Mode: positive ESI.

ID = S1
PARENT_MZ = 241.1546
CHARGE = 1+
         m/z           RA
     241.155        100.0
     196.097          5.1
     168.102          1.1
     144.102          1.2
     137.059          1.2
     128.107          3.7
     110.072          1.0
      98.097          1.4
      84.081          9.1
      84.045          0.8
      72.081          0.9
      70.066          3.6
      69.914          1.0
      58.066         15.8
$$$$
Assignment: Composition C12H21N2O3+; not identified further. Confidence 1.00. CE 27.5.
Candidates, with the chance of each: N,N-dimethyl-prolyl-proline, C[N+]1(C)CCCC1C(=O)N1CCCC1C(=O)O as [M]+ 0.30; CN(C)CCC=CC(=O)N1CCCC1C(=O)O as [M+H]+ (in silico) 0.03; none of these 0.67
Fragment ions: 241.155 = C12H21N2O3+ (precursor); 196.097 = C10H14NO3+; 168.102 = C9H14NO2+; 144.102 = C7H14NO2+; 128.107 = C7H14NO+; 98.097 = C6H12N+; 84.081 = C5H10N+; 84.045 = C4H6NO+; 72.081 = C4H10N+; 70.066 = C4H8N+; 58.066 = C3H8N+

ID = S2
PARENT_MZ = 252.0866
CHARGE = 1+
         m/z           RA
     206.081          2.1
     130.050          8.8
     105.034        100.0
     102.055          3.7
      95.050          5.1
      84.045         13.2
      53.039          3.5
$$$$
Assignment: [M+H]+, C12H13NO5, O=C(O)CCC(N=C(O)c1ccccc1)C(=O)O, 2-(phenylcarbonylamino)pentanedioic acid [level 2]. CE 27.5.
Fragment ions: 206.081 = C11H12NO3+; 130.050 = C5H8NO3+; 105.034 = C7H5O+; 102.055 = C4H8NO2+; 95.050 = C6H7O+; 84.045 = C4H6NO+; 53.039 = C4H5+

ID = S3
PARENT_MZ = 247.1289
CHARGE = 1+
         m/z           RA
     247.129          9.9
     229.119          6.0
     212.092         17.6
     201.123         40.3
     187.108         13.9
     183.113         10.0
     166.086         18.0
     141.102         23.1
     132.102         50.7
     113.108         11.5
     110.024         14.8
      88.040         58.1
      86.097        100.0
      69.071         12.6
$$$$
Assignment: Neutral formula C10H18N2O5 ([M+H]+); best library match aspartylleucine, SMILES CC(C)CC(NC(=O)C(N)CC(=O)O)C(=O)O. Isomers are not excluded. CE 27.5.
Fragment ions: 247.129 = C10H19N2O5+ (precursor); 229.119 = C10H17N2O4+; 212.092 = C10H14NO4+; 201.123 = C9H17N2O3+; 187.108 = C8H15N2O3+; 183.113 = C9H15N2O2+; 166.086 = C9H12NO2+; 141.102 = C7H13N2O+; 132.102 = C6H14NO2+; 113.108 = C6H13N2+; 110.024 = C5H4NO2+; 88.040 = C3H6NO2+; 86.097 = C5H12N+; 69.071 = C5H9+

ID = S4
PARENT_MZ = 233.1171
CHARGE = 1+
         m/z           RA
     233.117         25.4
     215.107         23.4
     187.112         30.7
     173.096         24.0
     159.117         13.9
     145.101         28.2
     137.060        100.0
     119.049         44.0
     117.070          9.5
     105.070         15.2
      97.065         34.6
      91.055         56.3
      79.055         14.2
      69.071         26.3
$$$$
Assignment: Composition C14H17O3+; not identified further. Confidence 1.00. CE 27.5.
Fragment ions: 233.117 = C14H17O3+ (precursor); 215.107 = C14H15O2+; 187.112 = C13H15O+; 173.096 = C12H13O+; 159.117 = C12H15+; 145.101 = C11H13+; 137.060 = C8H9O2+; 119.049 = C8H7O+; 117.070 = C9H9+; 105.070 = C8H9+; 97.065 = C6H9O+; 91.055 = C7H7+; 79.055 = C6H7+; 69.071 = C5H9+

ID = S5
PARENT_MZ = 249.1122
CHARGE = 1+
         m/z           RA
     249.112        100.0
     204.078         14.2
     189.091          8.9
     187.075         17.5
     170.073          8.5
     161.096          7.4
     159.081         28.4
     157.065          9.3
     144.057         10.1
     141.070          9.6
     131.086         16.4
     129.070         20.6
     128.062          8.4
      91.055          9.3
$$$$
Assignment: Composition C14H17O4+; not identified further. Confidence 1.00. CE 27.5.
Fragment ions: 249.112 = C14H17O4+ (precursor); 204.078 = C12H12O3+•; 189.091 = C12H13O2+; 187.075 = C12H11O2+; 170.073 = C12H10O+•; 161.096 = C11H13O+; 159.081 = C11H11O+; 157.065 = C11H9O+; 144.057 = C10H8O+•; 141.070 = C11H9+; 131.086 = C10H11+; 129.070 = C10H9+; 128.062 = C10H8+•; 91.055 = C7H7+

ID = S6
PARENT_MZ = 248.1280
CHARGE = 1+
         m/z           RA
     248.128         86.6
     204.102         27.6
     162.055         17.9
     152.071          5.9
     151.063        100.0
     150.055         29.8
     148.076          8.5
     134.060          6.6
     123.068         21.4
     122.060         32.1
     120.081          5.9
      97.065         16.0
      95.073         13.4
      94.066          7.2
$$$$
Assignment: C14H18NO3+; most likely C14H17NO3 as [M+H]+. No structure assigned. Confidence 0.82. CE 27.5.
Candidates for C14H17NO3 [M+H]+, with the chance of each: Cc1ncc2c(c1O)C(C1CCCCC1=O)OC2 0.28; C#CCOc1c(C)ncc2c1COC(C)(C)OC2 0.05; none of these 0.67
Fragment ions: 248.128 = C14H18NO3+ (precursor); 204.102 = C12H14NO2+; 162.055 = C9H8NO2+; 152.071 = C8H10NO2+; 151.063 = C8H9NO2+•; 150.055 = C8H8NO2+; 148.076 = C9H10NO+; 134.060 = C8H8NO+; 123.068 = C7H9NO+•; 122.060 = C7H8NO+; 120.081 = C8H10N+; 97.065 = C6H9O+; 94.066 = C6H8N+

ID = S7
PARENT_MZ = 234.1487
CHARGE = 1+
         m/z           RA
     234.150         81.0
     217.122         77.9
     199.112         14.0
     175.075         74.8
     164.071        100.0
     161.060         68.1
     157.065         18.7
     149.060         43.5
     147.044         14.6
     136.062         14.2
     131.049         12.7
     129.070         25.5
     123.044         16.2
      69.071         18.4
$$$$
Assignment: Composition C14H20NO2+; not identified further. Confidence 1.00. CE 27.5.
Fragment ions: 234.150 = C14H20NO2+ (precursor); 217.122 = C14H17O2+; 199.112 = C14H15O+; 175.075 = C11H11O2+; 164.071 = C9H10NO2+; 161.060 = C10H9O2+; 157.065 = C11H9O+; 149.060 = C9H9O2+; 147.044 = C9H7O2+; 131.049 = C9H7O+; 129.070 = C10H9+; 123.044 = C7H7O2+; 69.071 = C5H9+

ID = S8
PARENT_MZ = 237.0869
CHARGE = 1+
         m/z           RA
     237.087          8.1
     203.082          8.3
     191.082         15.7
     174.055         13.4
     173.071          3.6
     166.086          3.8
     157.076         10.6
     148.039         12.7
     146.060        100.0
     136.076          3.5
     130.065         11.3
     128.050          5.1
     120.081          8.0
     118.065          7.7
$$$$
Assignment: C11H13N2O4+; most likely C11H12N2O4 as [M+H]+. No structure assigned. Confidence 0.94. CE 27.5.
Candidates for C11H12N2O4 [M+H]+, with the chance of each: O=C(O)C1CC2(OO)c3ccccc3NC2N1 0.22; NC(CC12OOC1Nc1ccccc12)C(=O)O 0.11; Formylkynurenine, NC(CC(=O)c1ccccc1NC=O)C(=O)O 0.08; O=C(O)C1CC2c3ccccc3N(O)C2(O)N1 0.07; 2-amino-3-[(3S)-3-hydroperoxyindol-3-yl]propanoic acid, NC(CC1(OO)C=Nc2ccccc21)C(=O)O 0.06; none of these 0.46
Fragment ions: 237.087 = C11H13N2O4+ (precursor); 191.082 = C10H11N2O2+; 174.055 = C10H8NO2+; 157.076 = C10H9N2+; 148.039 = C8H6NO2+; 146.060 = C9H8NO+; 130.065 = C9H8N+; 128.050 = C9H6N+; 120.081 = C8H10N+; 118.065 = C8H8N+

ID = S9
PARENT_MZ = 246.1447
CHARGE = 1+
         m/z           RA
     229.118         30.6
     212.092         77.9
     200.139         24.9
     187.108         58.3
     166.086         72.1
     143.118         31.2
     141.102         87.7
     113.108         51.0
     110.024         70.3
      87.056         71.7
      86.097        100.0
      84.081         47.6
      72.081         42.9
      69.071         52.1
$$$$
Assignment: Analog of aspartylleucine (CC(C)CC(NC(=O)C(N)CC(=O)O)C(=O)O); mass difference -0.9840, +HN -O. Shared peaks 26, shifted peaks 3. That gives C10H19N3O4 ([M+H]+). Treat the relationship as a lead only. CE 27.5.
Fragment ions: 229.118 = C10H17N2O4+; 200.139 = C9H18N3O2+; 187.108 = C8H15N2O3+; 166.086 = C9H12NO2+; 143.118 = C7H15N2O+; 141.102 = C7H13N2O+; 113.108 = C6H13N2+; 110.024 = C5H4NO2+; 87.056 = C3H7N2O+; 86.097 = C5H12N+; 84.081 = C5H10N+; 72.081 = C4H10N+; 69.071 = C5H9+

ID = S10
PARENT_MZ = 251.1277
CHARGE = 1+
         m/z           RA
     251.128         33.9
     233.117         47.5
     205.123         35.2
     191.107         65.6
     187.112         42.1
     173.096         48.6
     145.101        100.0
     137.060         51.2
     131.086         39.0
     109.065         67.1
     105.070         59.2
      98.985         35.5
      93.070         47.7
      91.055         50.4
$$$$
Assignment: Composition C14H19O4+; not identified further. Confidence 1.00. CE 27.5.
Fragment ions: 251.128 = C14H19O4+ (precursor); 233.117 = C14H17O3+; 205.123 = C13H17O2+; 191.107 = C12H15O2+; 187.112 = C13H15O+; 173.096 = C12H13O+; 145.101 = C11H13+; 137.060 = C8H9O2+; 131.086 = C10H11+; 109.065 = C7H9O+; 105.070 = C8H9+; 93.070 = C7H9+; 91.055 = C7H7+

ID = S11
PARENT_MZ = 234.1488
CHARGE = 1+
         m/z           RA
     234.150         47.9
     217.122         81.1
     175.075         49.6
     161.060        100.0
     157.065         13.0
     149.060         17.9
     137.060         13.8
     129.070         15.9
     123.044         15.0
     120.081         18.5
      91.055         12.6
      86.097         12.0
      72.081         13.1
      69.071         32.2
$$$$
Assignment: Composition C14H20NO2+; not identified further. Confidence 0.93. CE 27.5.
Fragment ions: 234.150 = C14H20NO2+ (precursor); 217.122 = C14H17O2+; 175.075 = C11H11O2+; 161.060 = C10H9O2+; 157.065 = C11H9O+; 149.060 = C9H9O2+; 137.060 = C8H9O2+; 129.070 = C10H9+; 123.044 = C7H7O2+; 120.081 = C8H10N+; 91.055 = C7H7+; 86.097 = C5H12N+; 72.081 = C4H10N+; 69.071 = C5H9+

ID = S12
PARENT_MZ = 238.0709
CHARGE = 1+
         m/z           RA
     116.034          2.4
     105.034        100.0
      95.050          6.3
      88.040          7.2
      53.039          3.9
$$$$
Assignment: Composition C11H12NO5+; not identified further. Confidence 1.00. CE 27.5.
Fragment ions: 105.034 = C7H5O+; 95.050 = C6H7O+; 88.040 = C3H6NO2+

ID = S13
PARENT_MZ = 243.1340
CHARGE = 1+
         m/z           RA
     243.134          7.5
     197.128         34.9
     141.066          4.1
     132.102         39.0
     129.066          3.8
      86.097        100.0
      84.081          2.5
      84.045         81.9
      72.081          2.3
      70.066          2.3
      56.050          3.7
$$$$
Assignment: Composition C11H19N2O4+; not identified further. Class: Carboxylic acids and derivatives. Confidence 1.00. CE 27.5.
Fragment ions: 243.134 = C11H19N2O4+ (precursor); 197.128 = C10H17N2O2+; 141.066 = C6H9N2O2+; 132.102 = C6H14NO2+; 86.097 = C5H12N+; 84.045 = C4H6NO+

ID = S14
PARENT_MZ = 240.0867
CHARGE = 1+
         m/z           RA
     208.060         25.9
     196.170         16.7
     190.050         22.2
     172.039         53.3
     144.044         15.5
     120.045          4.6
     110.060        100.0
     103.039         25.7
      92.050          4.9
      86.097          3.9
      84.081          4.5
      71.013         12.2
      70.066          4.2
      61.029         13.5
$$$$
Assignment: C11H14NO5+; most likely C11H13NO5 as [M+H]+. No structure assigned. Confidence 0.98. CE 27.5.
Candidates for C11H13NO5 [M+H]+, with the chance of each: COC(=O)CC(O)C(=O)Nc1ccccc1O (in silico) 0.12; none of these 0.88
Fragment ions: 208.060 = C10H10NO4+; 190.050 = C10H8NO3+; 172.039 = C10H6NO2+; 144.044 = C9H6NO+; 120.045 = C7H6NO+; 110.060 = C6H8NO+; 103.039 = C4H7O3+; 92.050 = C6H6N+; 84.081 = C5H10N+; 71.013 = C3H3O2+; 70.066 = C4H8N+; 61.029 = C2H5O2+

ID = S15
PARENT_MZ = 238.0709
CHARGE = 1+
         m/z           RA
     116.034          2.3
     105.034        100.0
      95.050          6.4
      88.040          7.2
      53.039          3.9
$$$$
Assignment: Composition C11H12NO5+; not identified further. Confidence 1.00. CE 27.5.
Fragment ions: 105.034 = C7H5O+; 95.050 = C6H7O+; 88.040 = C3H6NO2+

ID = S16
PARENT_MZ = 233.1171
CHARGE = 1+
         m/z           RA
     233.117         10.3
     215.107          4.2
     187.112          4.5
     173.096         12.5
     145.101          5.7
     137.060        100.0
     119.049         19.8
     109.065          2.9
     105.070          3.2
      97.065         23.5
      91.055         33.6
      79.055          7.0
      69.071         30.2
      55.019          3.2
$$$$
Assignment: Composition C14H17O3+; not identified further. Confidence 1.00. CE 27.5.
Fragment ions: 233.117 = C14H17O3+ (precursor); 215.107 = C14H15O2+; 187.112 = C13H15O+; 173.096 = C12H13O+; 145.101 = C11H13+; 137.060 = C8H9O2+; 119.049 = C8H7O+; 97.065 = C6H9O+; 91.055 = C7H7+; 79.055 = C6H7+; 69.071 = C5H9+

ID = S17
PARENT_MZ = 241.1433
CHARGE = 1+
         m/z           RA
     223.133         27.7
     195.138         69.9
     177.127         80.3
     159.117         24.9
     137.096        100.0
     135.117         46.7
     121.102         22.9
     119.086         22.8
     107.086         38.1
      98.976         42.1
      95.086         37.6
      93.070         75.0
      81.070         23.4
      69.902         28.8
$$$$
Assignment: Ion C13H21O4+; neutral C13H20O4, RDBE 4; structure open. CE 27.5.
Fragment ions: 223.133 = C13H19O3+; 195.138 = C12H19O2+; 177.127 = C12H17O+; 159.117 = C12H15+; 137.096 = C9H13O+; 135.117 = C10H15+; 121.102 = C9H13+; 119.086 = C9H11+; 107.086 = C8H11+; 95.086 = C7H11+; 93.070 = C7H9+; 81.070 = C6H9+

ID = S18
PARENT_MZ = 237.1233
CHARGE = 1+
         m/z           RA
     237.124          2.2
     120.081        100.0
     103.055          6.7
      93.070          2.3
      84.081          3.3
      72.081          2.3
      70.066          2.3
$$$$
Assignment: C12H17N2O3+; most likely C12H16N2O3 as [M+H]+. No structure assigned. Class: Carboxylic acids and derivatives. Confidence 0.96. CE 27.5.
Candidates for C12H16N2O3 [M+H]+, with the chance of each: 2-(ethylcarbamoylamino)-3-phenylpropanoic acid, CCNC(=O)NC(Cc1ccccc1)C(=O)O 0.14; Ala-phe, CC(N)C(=O)NC(Cc1ccccc1)C(=O)O 0.11; beta-Ala-Phe, NCCC(=O)NC(Cc1ccccc1)C(=O)O 0.05; none of these 0.70
Fragment ions: 237.124 = C12H17N2O3+ (precursor); 120.081 = C8H10N+; 103.055 = C8H7+

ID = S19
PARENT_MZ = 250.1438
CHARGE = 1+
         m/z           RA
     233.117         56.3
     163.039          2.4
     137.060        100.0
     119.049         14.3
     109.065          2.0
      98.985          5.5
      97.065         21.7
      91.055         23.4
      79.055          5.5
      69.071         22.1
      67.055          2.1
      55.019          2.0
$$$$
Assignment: Composition C14H20NO3+; not identified further. Confidence 0.99. CE 27.5.
Fragment ions: 233.117 = C14H17O3+; 137.060 = C8H9O2+; 119.049 = C8H7O+; 97.065 = C6H9O+; 91.055 = C7H7+; 79.055 = C6H7+; 69.071 = C5H9+

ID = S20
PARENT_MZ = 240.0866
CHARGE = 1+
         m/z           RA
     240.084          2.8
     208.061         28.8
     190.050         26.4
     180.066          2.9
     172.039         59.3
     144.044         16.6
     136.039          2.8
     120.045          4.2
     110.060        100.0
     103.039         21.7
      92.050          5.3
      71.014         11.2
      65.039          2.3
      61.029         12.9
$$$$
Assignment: C11H14NO5+; most likely C11H13NO5 as [M+H]+. No structure assigned. Confidence 0.99. CE 27.5.
Candidates for C11H13NO5 [M+H]+, with the chance of each: COC(=O)CC(O)C(=O)Nc1ccccc1O (in silico) 0.12; none of these 0.88
Fragment ions: 240.084 = C11H14NO5+ (precursor); 208.061 = C10H10NO4+; 190.050 = C10H8NO3+; 172.039 = C10H6NO2+; 144.044 = C9H6NO+; 120.045 = C7H6NO+; 110.060 = C6H8NO+; 103.039 = C4H7O3+; 92.050 = C6H6N+; 71.014 = C3H3O2+; 61.029 = C2H5O2+

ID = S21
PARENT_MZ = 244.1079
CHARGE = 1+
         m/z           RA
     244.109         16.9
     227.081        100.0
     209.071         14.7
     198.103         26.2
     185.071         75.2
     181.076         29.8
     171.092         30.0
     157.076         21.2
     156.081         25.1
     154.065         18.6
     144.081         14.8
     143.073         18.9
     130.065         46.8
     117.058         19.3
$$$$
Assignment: C13H14N3O2+; most likely C13H13N3O2 as [M+H]+. No structure assigned. Confidence 0.99. CE 27.5.
Candidates for C13H13N3O2 [M+H]+, with the chance of each: N#CCn1cc(CC(N)C(=O)O)c2ccccc21 (in silico) 0.13; none of these 0.87
Fragment ions: 244.109 = C13H14N3O2+ (precursor); 227.081 = C13H11N2O2+; 209.071 = C13H9N2O+; 198.103 = C12H12N3+; 185.071 = C11H9N2O+; 181.076 = C12H9N2+; 171.092 = C11H11N2+; 157.076 = C10H9N2+; 156.081 = C11H10N+; 154.065 = C11H8N+; 144.081 = C10H10N+; 143.073 = C10H9N+•; 130.065 = C9H8N+; 117.058 = C8H7N+•

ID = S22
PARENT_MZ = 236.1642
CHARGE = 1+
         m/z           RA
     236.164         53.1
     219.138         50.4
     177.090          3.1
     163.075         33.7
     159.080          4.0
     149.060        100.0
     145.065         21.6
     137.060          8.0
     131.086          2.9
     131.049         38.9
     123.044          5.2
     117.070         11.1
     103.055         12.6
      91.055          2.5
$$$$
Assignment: Composition C14H22NO2+; not identified further. Class: Tetrahydroisoquinolines. Confidence 1.00. CE 27.5.
Fragment ions: 236.164 = C14H22NO2+ (precursor); 219.138 = C14H19O2+; 163.075 = C10H11O2+; 159.080 = C11H11O+; 149.060 = C9H9O2+; 137.060 = C8H9O2+; 123.044 = C7H7O2+; 117.070 = C9H9+; 103.055 = C8H7+

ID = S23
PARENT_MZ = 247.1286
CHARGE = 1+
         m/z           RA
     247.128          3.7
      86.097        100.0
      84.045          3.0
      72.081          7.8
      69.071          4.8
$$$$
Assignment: C10H19N2O5+; most likely C10H18N2O5 as [M+H]+. No structure assigned. Class: Carboxylic acids and derivatives. Confidence 0.99. CE 27.5.
Candidates for C10H18N2O5 [M+H]+, with the chance of each: Ile-Asp, CCC(C)C(N)C(=O)NC(CC(=O)O)C(=O)O 0.46; Leu-Asp, CC(C)CC(N)C(=O)NC(CC(=O)O)C(=O)O 0.06; none of these 0.48
Fragment ions: 247.128 = C10H19N2O5+ (precursor); 86.097 = C5H12N+; 72.081 = C4H10N+; 69.071 = C5H9+

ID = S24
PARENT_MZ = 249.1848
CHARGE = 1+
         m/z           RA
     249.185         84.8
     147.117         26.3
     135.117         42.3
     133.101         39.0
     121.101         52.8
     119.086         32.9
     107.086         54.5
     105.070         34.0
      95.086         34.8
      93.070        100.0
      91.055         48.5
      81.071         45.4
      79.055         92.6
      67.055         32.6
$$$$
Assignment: Composition C16H25O2+; not identified further. Confidence 1.00. CE 27.5.
Fragment ions: 249.185 = C16H25O2+ (precursor); 147.117 = C11H15+; 135.117 = C10H15+; 133.101 = C10H13+; 121.101 = C9H13+; 119.086 = C9H11+; 107.086 = C8H11+; 105.070 = C8H9+; 95.086 = C7H11+; 93.070 = C7H9+; 91.055 = C7H7+; 81.071 = C6H9+; 79.055 = C6H7+; 67.055 = C5H7+

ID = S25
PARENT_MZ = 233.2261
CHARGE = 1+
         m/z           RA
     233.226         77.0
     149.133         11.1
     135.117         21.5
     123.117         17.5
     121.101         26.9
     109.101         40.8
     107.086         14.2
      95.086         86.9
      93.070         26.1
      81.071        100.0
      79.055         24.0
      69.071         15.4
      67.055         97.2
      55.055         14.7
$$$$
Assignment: Composition C17H29+; not identified further. Confidence 1.00. CE 27.5.
Candidates for C17H30O [M+H-H2O]+, with the chance of each: heptadeca-7,9,12-trien-6-ol, CCCCC=CCC=CC=CC(O)CCCCC 0.11; C=CCCCCCC(O)C=CC=CCCCCC (in silico) 0.04; none of these 0.85
Fragment ions: 233.226 = C17H29+ (precursor); 149.133 = C11H17+; 135.117 = C10H15+; 123.117 = C9H15+; 121.101 = C9H13+; 109.101 = C8H13+; 107.086 = C8H11+; 95.086 = C7H11+; 93.070 = C7H9+; 81.071 = C6H9+; 79.055 = C6H7+; 69.071 = C5H9+; 67.055 = C5H7+; 55.055 = C4H7+

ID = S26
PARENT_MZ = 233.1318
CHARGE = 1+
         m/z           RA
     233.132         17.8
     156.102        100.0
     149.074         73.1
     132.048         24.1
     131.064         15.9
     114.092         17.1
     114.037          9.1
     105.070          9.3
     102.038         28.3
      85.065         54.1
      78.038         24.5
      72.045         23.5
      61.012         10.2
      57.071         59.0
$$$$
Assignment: C10H21N2O2S+; most likely C10H20N2O2S as [M+H]+. No structure assigned. Confidence 0.96. CE 27.5.
Candidates for C10H20N2O2S [M+H]+, with the chance of each: CCC(C)C(=O)NCCC(=O)NCCS (in silico) 0.15; none of these 0.85
Fragment ions: 233.132 = C10H21N2O2S+ (precursor); 156.102 = C8H14NO2+; 149.074 = C5H13N2OS+; 132.048 = C5H10NOS+; 131.064 = C5H11N2S+; 114.092 = C6H12NO+; 114.037 = C5H8NS+; 105.070 = C8H9+; 102.038 = C4H8NS+; 85.065 = C5H9O+; 78.038 = C2H8NS+; 72.045 = C3H6NO+; 61.012 = C2H5S+; 57.071 = C4H9+

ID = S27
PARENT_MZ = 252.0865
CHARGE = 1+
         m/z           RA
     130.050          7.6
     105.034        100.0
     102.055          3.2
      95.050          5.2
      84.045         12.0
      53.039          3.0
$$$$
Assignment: C12H13NO5, seen as [M+H]+. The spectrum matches 2-(phenylcarbonylamino)pentanedioic acid, O=C(O)CCC(N=C(O)c1ccccc1)C(=O)O (MSI level 2). CE 27.5.
Fragment ions: 130.050 = C5H8NO3+; 105.034 = C7H5O+; 102.055 = C4H8NO2+; 95.050 = C6H7O+; 84.045 = C4H6NO+; 53.039 = C4H5+

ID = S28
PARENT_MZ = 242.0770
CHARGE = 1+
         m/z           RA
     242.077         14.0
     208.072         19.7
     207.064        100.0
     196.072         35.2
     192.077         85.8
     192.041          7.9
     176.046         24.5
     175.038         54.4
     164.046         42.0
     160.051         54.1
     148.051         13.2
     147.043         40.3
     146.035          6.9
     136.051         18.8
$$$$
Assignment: Composition C9H12N3O5+; not identified further. Confidence 0.99. CE 27.5.
Fragment ions: 242.077 = C9H12N3O5+ (precursor); 207.064 = C9H9N3O3+•; 196.072 = C8H10N3O3+; 192.041 = C8H6N3O3+; 176.046 = C8H6N3O2+; 175.038 = C8H5N3O2+•; 164.046 = C7H6N3O2+; 160.051 = C8H6N3O+; 148.051 = C7H6N3O+; 147.043 = C7H5N3O+•; 146.035 = C7H4N3O+; 136.051 = C6H6N3O+

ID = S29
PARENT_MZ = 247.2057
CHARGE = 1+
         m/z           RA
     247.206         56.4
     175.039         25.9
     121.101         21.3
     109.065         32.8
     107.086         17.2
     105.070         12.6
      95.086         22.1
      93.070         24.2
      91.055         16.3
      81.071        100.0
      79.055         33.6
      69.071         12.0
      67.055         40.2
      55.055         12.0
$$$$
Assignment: Composition C17H27O+; not identified further. Confidence 1.00. CE 27.5.
Fragment ions: 247.206 = C17H27O+ (precursor); 121.101 = C9H13+; 109.065 = C7H9O+; 107.086 = C8H11+; 105.070 = C8H9+; 95.086 = C7H11+; 93.070 = C7H9+; 91.055 = C7H7+; 81.071 = C6H9+; 79.055 = C6H7+; 69.071 = C5H9+; 67.055 = C5H7+; 55.055 = C4H7+

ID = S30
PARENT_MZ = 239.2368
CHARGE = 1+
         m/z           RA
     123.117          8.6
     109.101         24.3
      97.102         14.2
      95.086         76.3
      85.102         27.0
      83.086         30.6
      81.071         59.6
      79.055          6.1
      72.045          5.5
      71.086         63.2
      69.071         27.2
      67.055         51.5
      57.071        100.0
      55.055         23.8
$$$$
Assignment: Composition C16H31O+; not identified further. Class: Fatty Acyls. Confidence 1.00. CE 27.5.
Fragment ions: 123.117 = C9H15+; 109.101 = C8H13+; 97.102 = C7H13+; 95.086 = C7H11+; 85.102 = C6H13+; 83.086 = C6H11+; 81.071 = C6H9+; 79.055 = C6H7+; 71.086 = C5H11+; 69.071 = C5H9+; 67.055 = C5H7+; 57.071 = C4H9+; 55.055 = C4H7+

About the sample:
Species named by the depositors: Portulaca oleracea
Instrument: Q Exactive
Title: Reference metabolome of Portulaca oleracea, several tissues, redundant spectra removed
